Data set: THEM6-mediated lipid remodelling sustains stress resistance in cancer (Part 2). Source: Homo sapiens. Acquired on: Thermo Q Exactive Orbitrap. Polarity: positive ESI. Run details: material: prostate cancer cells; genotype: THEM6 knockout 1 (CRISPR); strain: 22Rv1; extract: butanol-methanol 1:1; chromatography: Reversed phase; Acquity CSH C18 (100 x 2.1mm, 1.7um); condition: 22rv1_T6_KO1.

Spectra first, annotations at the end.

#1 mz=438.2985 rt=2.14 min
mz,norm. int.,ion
266.2838,100,C18H36N+
284.2946,62,C18H38NO+
438.2972,60,precursor
420.2876,45,C21H43NO5P+ loss of H2O
358.8765,21,
340.8676,19,
239.1495,8,
364.2617,6,C18H39NO4P+ loss of C3H6O2
133.0860,5,
89.0598,4,
#2 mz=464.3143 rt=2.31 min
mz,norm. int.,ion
292.2996,100,C20H38N+
310.3102,82,C20H40NO+
464.3148,73,precursor
446.3028,57,C23H45NO5P+ loss of H2O
390.2775,8,C20H41NO4P+ loss of C3H6O2
143.0977,8,
80.0350,7,CH6NO3+
#3 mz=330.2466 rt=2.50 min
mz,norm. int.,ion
330.2463,100,precursor
226.2529,23,C15H32N+
313.2202,15,C18H33O2S+ loss of NH3
284.2417,13,C17H34NS+ loss of CH2O2
83.0856,7,C6H11+
241.2001,4,
95.0855,4,C7H11+
76.0215,4,C2H6NS+
98.9841,3,
109.1014,3,C8H13+
#4 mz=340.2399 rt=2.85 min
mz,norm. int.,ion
177.1275,100,C12H17O+ (*Cc1cc(C)cc(C(C)(C)C)c1O)
164.1197,85,C11H16O+•
284.1768,85,C19H24O2+•
340.2395,54,precursor
161.0965,17,C11H13O+
149.0962,17,C10H13O+
228.1146,11,C15H16O2+•
269.1544,5,C18H21O2+ loss of C5H11
#5 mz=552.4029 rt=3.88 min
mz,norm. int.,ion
184.0736,100,C5H15NO4P+
104.1071,75,C5H14NO+
552.4011,47,precursor
534.3916,18,C28H57NO6P+ loss of H2O
396.4472,5,
192.7738,5,
258.1107,4,C8H21NO6P+
142.0251,4,
350.3438,4,
#6 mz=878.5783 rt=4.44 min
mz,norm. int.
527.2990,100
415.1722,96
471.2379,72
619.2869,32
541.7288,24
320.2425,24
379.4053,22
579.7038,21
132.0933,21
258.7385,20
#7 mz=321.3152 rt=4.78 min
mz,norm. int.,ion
321.3154,100,precursor
97.1010,13,C7H13+
109.1014,12,C8H13+
303.3033,10,
254.7697,8,
83.0856,7,C6H11+
163.1481,7,C12H19+
197.8166,6,
69.0699,6,C5H9+
111.1169,6,C8H15+
#8 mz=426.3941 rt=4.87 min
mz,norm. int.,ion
184.1333,100,C10H18NO2+
408.3844,73,C26H50NO2+ loss of H2O
166.1226,66,C10H16NO+
242.2844,22,C16H36N+
85.1011,10,C6H13+
71.0860,9,C5H11+
226.2158,8,C14H28NO+
57.0702,7,C4H9+
138.1281,7,C9H16N+
311.6652,6,
#9 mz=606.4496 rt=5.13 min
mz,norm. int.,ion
184.0734,100,C5H15NO4P+
104.1070,85,C5H14NO+
606.4478,38,precursor
588.4310,17,
295.9152,6,
426.7385,5,
396.9693,5,
#10 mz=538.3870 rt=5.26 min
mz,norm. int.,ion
397.3678,100,C25H49O3+
62.0604,11,C2H8NO+
437.4821,9,
535.6523,9,
235.7486,8,
56.0558,6,
#11 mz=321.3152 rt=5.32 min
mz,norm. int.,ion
321.3149,100,precursor
83.0856,16,C6H11+
303.3041,16,C22H39+ loss of H2O
95.0855,15,C7H11+
97.1012,15,C7H13+
109.1013,13,C8H13+
123.1167,11,C9H15+
69.0700,11,C5H9+
149.1328,5,C11H17+
81.0701,5,C6H9+
#12 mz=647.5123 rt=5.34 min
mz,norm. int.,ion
184.0734,100,C5H15NO4P+

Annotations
1 (438.2985): [M+H]+ of LPE O-16:1, C21H44NO6P.
2 (464.3143): [M+H]+ of LPE O-18:2, C23H46NO6P.
3 (330.2466): C18H36NO2S+; most likely C18H35NO2S as [M+H]+. No structure assigned. Class: Carboxylic acids and derivatives.
Ranked candidates for C18H35NO2S [M+H]+: CCCCCCCCCCCCCCC1NC(C(=O)O)CS1 (in silico) 0.21 | something else 0.79
4 (340.2399): [M]+, C23H32O2, Cc1cc(Cc2cc(C)cc(C(C)(C)C)c2O)c(O)c(C(C)(C)C)c1, 2,2`-Methylenebis(6-tert-butyl-p-cresol) [level 2]. Class: Benzenoids / Benzene and substituted derivatives.
5 (552.4029): lysophosphatidylcholine; LPC 20:0; C28H58NO7P; [M+H]+.
6 (878.5783): Unknown.
7 (321.3152): The ion is C22H41O+.
8 (426.3941): C26H52NO3+; most likely C26H51NO3 as [M+H]+. No structure assigned. Class: Fatty Acyls.
Ranked candidates for C26H51NO3 [M+H]+: CCCCCCCCCCCCCCCCNC(=O)CCCCCCCCC(=O)O (in silico) 0.20 | something else 0.80
9 (606.4496): LPC 24:1, C32H64NO7P, [M+H]+; lysophosphatidylcholine by its class-specific fragments. Double-bond position and branching are not determined.
10 (538.3870): LPE 22:0, C27H56NO7P, [M+H]+; lysophosphatidylethanolamine by its class-specific fragments.
11 (321.3152): The ion is C22H41O+.
12 (647.5123): [M+H]+ of SM 30:1;O2, C35H71N2O6P (rule-based lipid annotation). Only the total of carbons and double bonds is known.
